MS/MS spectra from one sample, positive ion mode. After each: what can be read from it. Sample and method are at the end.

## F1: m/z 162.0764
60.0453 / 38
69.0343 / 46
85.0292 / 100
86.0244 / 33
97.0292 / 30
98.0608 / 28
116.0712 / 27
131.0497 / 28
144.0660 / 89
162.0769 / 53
Composition C6H12NO4+; not identified further. (p = 1.00). tR 167 s.
Possible structures (probability): 2-amino-3,4,5,6-tetrahydroxyhexanal, NC(C=O)C(O)C(O)C(O)CO as [M+H-H2O]+ (0.11); Glucosamine, NC1C(O)OC(CO)C(O)C1O as [M+H-H2O]+ (0.05); 3-amino-2,3-dideoxy-scyllo-inosose, NC1CC(=O)C(O)C(O)C1O as [M+H]+ (0.03); something else (0.81)

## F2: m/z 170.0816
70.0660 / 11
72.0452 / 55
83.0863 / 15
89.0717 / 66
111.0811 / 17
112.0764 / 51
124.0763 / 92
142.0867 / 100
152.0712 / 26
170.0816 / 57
Composition C8H12NO3+; not identified further. (p = 0.99). tR 154 s.

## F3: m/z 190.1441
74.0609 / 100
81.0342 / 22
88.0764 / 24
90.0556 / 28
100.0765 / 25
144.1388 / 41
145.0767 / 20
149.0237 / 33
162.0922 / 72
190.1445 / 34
Ion C9H20NO3+, likely [M+H]+ of C9H19NO3; structure open. Class: Carboxylic acids and derivatives. (p = 0.97). tR 148 s.

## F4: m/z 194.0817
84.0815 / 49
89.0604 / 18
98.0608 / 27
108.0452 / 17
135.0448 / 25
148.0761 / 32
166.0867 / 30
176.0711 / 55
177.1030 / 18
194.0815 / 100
Ion C10H12NO3+, likely [M+H]+ of C10H11NO3; structure open. (p = 0.72). tR 177 s.

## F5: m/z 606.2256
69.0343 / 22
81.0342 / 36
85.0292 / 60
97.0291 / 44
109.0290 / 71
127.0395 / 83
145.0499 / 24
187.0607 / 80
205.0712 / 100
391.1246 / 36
Assigned ions: 205.0712 C8H13O6+, 187.0607 C8H11O5+, 127.0395 C6H7O3+, 109.0290 C6H5O2+, 97.0291 C5H5O2+, 85.0292 C4H5O2+. Ion C22H40NO18+, likely [M+NH4]+ of C22H36O18; structure open. (p = 0.99). tR 164 s.

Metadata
Species: Cyrtopodium glutiniferum
Acquired on: Q Exactive Plus
Preparation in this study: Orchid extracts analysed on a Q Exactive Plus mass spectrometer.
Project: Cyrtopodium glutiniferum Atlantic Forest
